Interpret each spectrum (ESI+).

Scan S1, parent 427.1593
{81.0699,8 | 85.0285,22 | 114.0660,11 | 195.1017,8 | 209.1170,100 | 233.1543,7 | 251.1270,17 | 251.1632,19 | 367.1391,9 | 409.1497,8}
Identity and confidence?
Ion formula C20H27O10+; adduct and structure open. (p = 0.98). Retention time: 4.6 min.
Peaks: 409.1497 = C20H25O9+ (loss of H2O); 367.1391 = C18H23O8+ (loss of C2H4O2); 251.1632 = C15H23O3+ (loss of C5H4O7); 251.1270 = C14H19O4+ (loss of C6H8O6); 233.1543 = C15H21O2+ (loss of C5H6O8); 209.1170 = C12H17O3+; 195.1017 = C11H15O3+; 85.0285 = C4H5O2+; 81.0699 = C6H9+

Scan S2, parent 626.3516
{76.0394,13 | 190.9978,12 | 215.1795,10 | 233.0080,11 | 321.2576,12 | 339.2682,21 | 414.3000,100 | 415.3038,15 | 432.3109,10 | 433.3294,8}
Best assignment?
C32H52NO11+; most likely C32H51NO11 as [M+H]+. No structure assigned. Likely class: Steroids and steroid derivatives. (p = 0.95). Retention time: 4.6 min.
Candidates for C32H51NO11 [M+H]+, with the chance of each: Glycochenodeoxycholic acid 3-glucuronide, CC(CCC(=O)NCC(=O)O)C1CCC2C3C(O)CC4CC(OC5OC(C(=O)O)C(O)C(O)C5O)CCC4(C)C3CCC12C: 0.17; CC(CCC(=O)NCC(=O)O)C1CCC2C3CCC4CC(OC5OC(C(=O)O)C(O)C(O)C5O)CCC4(C)C3CC(O)C12C (in silico): 0.12; something else: 0.71
Peaks: 433.3294 = C27H45O4+ (loss of C5H7NO7); 432.3109 = C26H42NO4+ (loss of C6H10O7); 414.3000 = C26H40NO3+; 339.2682 = C24H35O+; 321.2576 = C24H33+; 215.1795 = C16H23+; 76.0394 = C2H6NO2+

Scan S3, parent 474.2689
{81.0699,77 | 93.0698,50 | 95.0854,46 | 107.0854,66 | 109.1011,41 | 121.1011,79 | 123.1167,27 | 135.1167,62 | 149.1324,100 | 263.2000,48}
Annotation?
C23H40NO9+; most likely C23H36O9 as [M+NH4]+. No structure assigned. (p = 0.95). Retention time: 4.6 min.
Peaks: 263.2000 = C17H27O2+; 149.1324 = C11H17+; 135.1167 = C10H15+; 123.1167 = C9H15+; 121.1011 = C9H13+; 109.1011 = C8H13+; 107.0854 = C8H11+; 95.0854 = C7H11+; 93.0698 = C7H9+; 81.0699 = C6H9+

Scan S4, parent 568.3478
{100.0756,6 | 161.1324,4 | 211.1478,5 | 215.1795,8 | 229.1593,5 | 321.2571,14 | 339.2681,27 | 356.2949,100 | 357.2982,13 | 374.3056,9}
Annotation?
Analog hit: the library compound | CC(CCC(=O)O)C1CCC2C3CCC4CC(OC5OC(C(=O)O)C(O)C(O)C5O)CCC4(C)C3CC(O)C12C | [M+H]+ | delta -0.9840 | +HN -O. Likely C30H49NO9, observed as [M+H]+. The formula is firmer than the structure. Retention time: 4.6 min.
Peaks: 356.2949 = C24H38NO+; 339.2681 = C24H35O+; 229.1593 = C16H21O+; 215.1795 = C16H23+; 211.1478 = C16H19+; 161.1324 = C12H17+

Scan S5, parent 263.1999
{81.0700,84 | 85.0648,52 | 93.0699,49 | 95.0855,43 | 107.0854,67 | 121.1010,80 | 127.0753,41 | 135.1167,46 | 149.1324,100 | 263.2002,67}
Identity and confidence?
Ion formula C17H27O2+; adduct and structure open. (p = 1.00). Retention time: 4.6 min.
Peaks: 263.2002 = C17H27O2+ precursor; 149.1324 = C11H17+ (loss of C6H10O2); 135.1167 = C10H15+ (loss of C7H12O2); 127.0753 = C7H11O2+ (loss of C10H16); 121.1010 = C9H13+ (loss of C8H14O2); 107.0854 = C8H11+ (loss of C9H16O2); 95.0855 = C7H11+ (loss of C10H16O2); 93.0699 = C7H9+ (loss of C10H18O2); 85.0648 = C5H9O+ (loss of C12H18O); 81.0700 = C6H9+ (loss of C11H18O2)

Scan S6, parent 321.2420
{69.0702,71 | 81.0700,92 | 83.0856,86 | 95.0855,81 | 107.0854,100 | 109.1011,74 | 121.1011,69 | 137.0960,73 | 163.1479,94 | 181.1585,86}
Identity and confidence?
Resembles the [M+H]+ spectrum of FA 18:4 (m/z 277.2162); the precursor differs by +C2H4O. So [M+H]+ of C20H32O3. The scaffold is a hypothesis. Retention time: 4.6 min.
Peaks: 163.1479 = C12H19+ (loss of C8H14O3); 137.0960 = C9H13O+ (loss of C11H20O2); 121.1011 = C9H13+; 109.1011 = C8H13+; 107.0854 = C8H11+; 95.0855 = C7H11+; 83.0856 = C6H11+; 81.0700 = C6H9+; 69.0702 = C5H9+

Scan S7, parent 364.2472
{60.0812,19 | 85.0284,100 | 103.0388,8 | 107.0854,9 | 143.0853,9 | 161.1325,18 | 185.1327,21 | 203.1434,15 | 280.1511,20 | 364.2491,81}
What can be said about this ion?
Lipid: CAR 14:4 (C21H33NO4, [M+H]+). Retention time: 4.7 min.
Peaks: 364.2491 = C21H34NO4+ precursor; 203.1434 = C14H19O+ (loss of C7H15NO3); 185.1327 = C14H17+ (loss of C7H17NO4); 161.1325 = C12H17+; 143.0853 = C11H11+; 107.0854 = C8H11+; 103.0388 = C4H7O3+; 85.0284 = C4H5O2+; 60.0812 = C3H10N+

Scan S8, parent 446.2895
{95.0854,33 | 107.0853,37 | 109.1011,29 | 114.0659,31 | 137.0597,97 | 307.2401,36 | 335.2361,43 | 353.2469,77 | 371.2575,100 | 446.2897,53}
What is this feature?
Ion formula C26H40NO5+; adduct and structure open. (p = 1.00). Retention time: 4.7 min.
Candidates for C26H39NO5 [M+H]+, with the chance of each: CC(CCC(=O)NCC(=O)O)C1CCC2C3CCC4CC(O)CCC4(C)C3=CC(=O)C12C (in silico): 0.08; CC(CCC(=O)NCC(=O)O)C1CCC2C3C(=O)C=C4CC(O)CCC4(C)C3CCC12C: 0.03; something else: 0.89
Peaks: 446.2897 = C26H40NO5+ precursor; 371.2575 = C24H35O3+ (loss of C2H5NO2); 353.2469 = C24H33O2+ (loss of C2H7NO3); 335.2361 = C24H31O+ (loss of C2H9NO4); 137.0597 = C8H9O2+; 109.1011 = C8H13+; 107.0853 = C8H11+; 95.0854 = C7H11+

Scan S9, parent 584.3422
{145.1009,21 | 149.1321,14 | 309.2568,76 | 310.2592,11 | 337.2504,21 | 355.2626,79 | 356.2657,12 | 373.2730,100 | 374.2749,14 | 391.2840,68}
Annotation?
C30H50NO10+; most likely C30H46O10 as [M+NH4]+. No structure assigned. Likely class: Steroids and steroid derivatives. (p = 0.95). Retention time: 4.7 min.
Peaks: 391.2840 = C24H39O4+ (loss of C6H11NO6); 373.2730 = C24H37O3+; 355.2626 = C24H35O2+; 309.2568 = C23H33+; 149.1321 = C11H17+; 145.1009 = C11H13+

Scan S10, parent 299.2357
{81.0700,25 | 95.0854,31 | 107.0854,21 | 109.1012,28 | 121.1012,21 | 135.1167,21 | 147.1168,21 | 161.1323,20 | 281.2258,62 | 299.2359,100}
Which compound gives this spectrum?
Ion formula C21H31O+; adduct and structure open. (p = 1.00). Retention time: 4.7 min.
Peaks: 299.2359 = C21H31O+ precursor; 281.2258 = C21H29+ (loss of H2O); 161.1323 = C12H17+ (loss of C9H14O); 147.1168 = C11H15+ (loss of C10H16O); 135.1167 = C10H15+ (loss of C11H16O); 121.1012 = C9H13+ (loss of C12H18O); 109.1012 = C8H13+ (loss of C13H18O); 107.0854 = C8H11+ (loss of C13H20O); 95.0854 = C7H11+; 81.0700 = C6H9+

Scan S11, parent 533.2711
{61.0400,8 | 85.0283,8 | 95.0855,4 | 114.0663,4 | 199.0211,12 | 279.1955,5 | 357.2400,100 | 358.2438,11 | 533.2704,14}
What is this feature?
C27H42NaO9+; most likely C27H42O9 as [M+Na]+. No structure assigned. (p = 0.98). Retention time: 4.7 min.
Peaks: 533.2704 = C27H42NaO9+ precursor; 357.2400 = C21H34NaO3+ (loss of C6H8O6); 279.1955 = C17H27O3+; 199.0211 = C6H8NaO6+; 95.0855 = C7H11+; 85.0283 = C4H5O2+

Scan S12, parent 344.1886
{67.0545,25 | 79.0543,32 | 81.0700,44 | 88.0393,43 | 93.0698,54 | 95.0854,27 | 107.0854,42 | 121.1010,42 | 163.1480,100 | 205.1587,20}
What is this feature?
Best ion formula, uncertain: C17H30NO4S+. (p = 0.88). Retention time: 4.7 min.
Peaks: 205.1587 = C14H21O+ (loss of C3H9NO3S); 163.1480 = C12H19+ (loss of C5H11NO4S); 121.1010 = C9H13+; 107.0854 = C8H11+; 95.0854 = C7H11+; 93.0698 = C7H9+; 88.0393 = C3H6NO2+; 81.0700 = C6H9+; 79.0543 = C6H7+; 67.0545 = C5H7+

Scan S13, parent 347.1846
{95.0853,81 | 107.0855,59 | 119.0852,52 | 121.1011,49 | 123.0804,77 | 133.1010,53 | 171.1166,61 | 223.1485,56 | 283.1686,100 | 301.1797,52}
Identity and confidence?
Ion formula C20H27O5+; adduct and structure open. (p = 1.00). Retention time: 4.7 min.
Peaks: 301.1797 = C19H25O3+ (loss of CH2O2); 283.1686 = C19H23O2+ (loss of CH2O2 + H2O); 223.1485 = C17H19+ (loss of C3H8O5); 171.1166 = C13H15+ (loss of C7H12O5); 133.1010 = C10H13+; 123.0804 = C8H11O+; 121.1011 = C9H13+; 119.0852 = C9H11+; 107.0855 = C8H11+; 95.0853 = C7H11+

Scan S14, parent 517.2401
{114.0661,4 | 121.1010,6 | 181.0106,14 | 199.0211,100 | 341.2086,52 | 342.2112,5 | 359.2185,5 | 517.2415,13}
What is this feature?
C26H38NaO9+; most likely C26H38O9 as [M+Na]+. No structure assigned. (p = 0.96). Retention time: 4.8 min.
Peaks: 517.2415 = C26H38NaO9+ precursor; 359.2185 = C20H32NaO4+ (loss of C6H6O5); 341.2086 = C20H30NaO3+ (loss of C6H8O6); 199.0211 = C6H8NaO6+; 181.0106 = C6H6NaO5+; 121.1010 = C9H13+

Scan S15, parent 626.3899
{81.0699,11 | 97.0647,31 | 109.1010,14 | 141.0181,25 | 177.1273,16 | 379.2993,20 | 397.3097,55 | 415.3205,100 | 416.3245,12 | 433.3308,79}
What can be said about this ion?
C33H56NO10+; most likely C33H52O10 as [M+NH4]+. No structure assigned. Likely class: Steroids and steroid derivatives. (p = 0.93). Retention time: 4.8 min.
Peaks: 433.3308 = C27H45O4+ (loss of C6H11NO6); 415.3205 = C27H43O3+; 397.3097 = C27H41O2+; 177.1273 = C12H17O+; 141.0181 = C6H5O4+; 109.1010 = C8H13+; 97.0647 = C6H9O+; 81.0699 = C6H9+

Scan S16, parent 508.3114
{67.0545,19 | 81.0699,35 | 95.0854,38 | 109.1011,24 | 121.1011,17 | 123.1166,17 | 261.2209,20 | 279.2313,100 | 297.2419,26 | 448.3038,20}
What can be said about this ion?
C24H46NO10+; most likely C24H42O10 as [M+NH4]+. No structure assigned. (p = 0.95). Retention time: 4.8 min.
Candidates for C24H42O10 [M+NH4]+, with the chance of each: 12-Hydroxy-13-O-glucuronoside-octadec-9Z-enoate, CCCCCC(O)C(CC=CCCCCCCCC(=O)O)OC1OC(C(=O)O)C(O)C(O)C1O: 0.11; 12-O-Glucuronoside-13-hydroxyoctadec-9Z-enoate, CCCCCC(OC1OC(C(=O)O)C(O)C(O)C1O)C(O)CC=CCCCCCCCC(=O)O: 0.11; 9-Hydroxy-10-O-glucuronoside-12Z-octadecenoate, CCCCCC=CCC(OC1OC(C(=O)O)C(O)C(O)C1O)C(O)CCCCCCCC(=O)O: 0.06; 10-Hydroxy-octadec-12Z-enoate-9-glucuronide, CCCCCC=CCC(O)C(CCCCCCCC(=O)O)OC1OC(C(=O)O)C(O)C(O)C1O: 0.04; something else: 0.68
Peaks: 297.2419 = C18H33O3+; 279.2313 = C18H31O2+; 261.2209 = C18H29O+; 123.1166 = C9H15+; 121.1011 = C9H13+; 109.1011 = C8H13+; 95.0854 = C7H11+; 81.0699 = C6H9+; 67.0545 = C5H7+

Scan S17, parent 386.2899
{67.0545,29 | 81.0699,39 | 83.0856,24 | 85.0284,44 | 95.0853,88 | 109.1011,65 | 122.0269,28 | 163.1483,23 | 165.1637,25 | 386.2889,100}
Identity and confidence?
acylcarnitine; CAR 14:1;O; C21H39NO5; [M+H]+. The places of the oxygens and of any double bond are not determined. Retention time: 4.8 min.
Peaks: 386.2889 = C21H40NO5+ precursor; 165.1637 = C12H21+; 163.1483 = C12H19+; 109.1011 = C8H13+; 95.0853 = C7H11+; 85.0284 = C4H5O2+; 83.0856 = C6H11+; 81.0699 = C6H9+; 67.0545 = C5H7+

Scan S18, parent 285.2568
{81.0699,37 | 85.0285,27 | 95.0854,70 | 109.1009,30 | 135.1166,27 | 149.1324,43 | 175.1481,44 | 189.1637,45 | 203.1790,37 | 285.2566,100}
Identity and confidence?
Ion formula C21H33+; adduct and structure open. Likely class: Steroids and steroid derivatives. (p = 1.00). Retention time: 4.8 min.
Candidates, with the chance of each: pregnanediol, CC(O)C1CCC2C3CCC4CC(O)CCC4(C)C3CCC12C as [M+H-2H2O]+: 0.45; 5alpha-pregnene-3beta-ol, C=CC1CCC2C3CCC4CC(O)CCC4(C)C3CCC12C as [M+H-H2O]+: 0.04; something else: 0.51
Peaks: 285.2566 = C21H33+ precursor; 203.1790 = C15H23+ (loss of C6H10); 189.1637 = C14H21+ (loss of C7H12); 175.1481 = C13H19+ (loss of C8H14); 149.1324 = C11H17+ (loss of C10H16); 135.1166 = C10H15+ (loss of C11H18); 109.1009 = C8H13+ (loss of C13H20); 95.0854 = C7H11+ (loss of C14H22); 81.0699 = C6H9+

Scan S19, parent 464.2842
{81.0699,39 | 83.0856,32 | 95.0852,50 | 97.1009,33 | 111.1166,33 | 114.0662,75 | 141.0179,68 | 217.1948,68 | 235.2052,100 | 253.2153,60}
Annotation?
C22H42NO9+; most likely C22H38O9 as [M+NH4]+. No structure assigned. (p = 0.91). Retention time: 4.9 min.
Peaks: 253.2153 = C16H29O2+; 235.2052 = C16H27O+; 217.1948 = C16H25+; 141.0179 = C6H5O4+; 111.1166 = C8H15+; 97.1009 = C7H13+; 95.0852 = C7H11+; 83.0856 = C6H11+; 81.0699 = C6H9+

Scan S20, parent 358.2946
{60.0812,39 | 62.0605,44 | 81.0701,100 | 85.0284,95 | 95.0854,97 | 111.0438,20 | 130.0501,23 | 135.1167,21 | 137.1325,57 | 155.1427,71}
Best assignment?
Best ion formula, uncertain: C20H40NO4+. (p = 0.85). Retention time: 4.9 min.
Peaks: 155.1427 = C10H19O+; 137.1325 = C10H17+; 135.1167 = C10H15+; 130.0501 = C5H8NO3+; 111.0438 = C6H7O2+; 95.0854 = C7H11+; 85.0284 = C4H5O2+; 81.0701 = C6H9+; 62.0605 = C2H8NO+; 60.0812 = C3H10N+

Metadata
Source: Homo sapiens
Instrument: Q Exactive
Material: urine
Clinical group: no diabetes, overweight
Method: C18 RP-UHPLC, positive mode, Q Exactive
Title: IIN - Seed Urine Data
Accession: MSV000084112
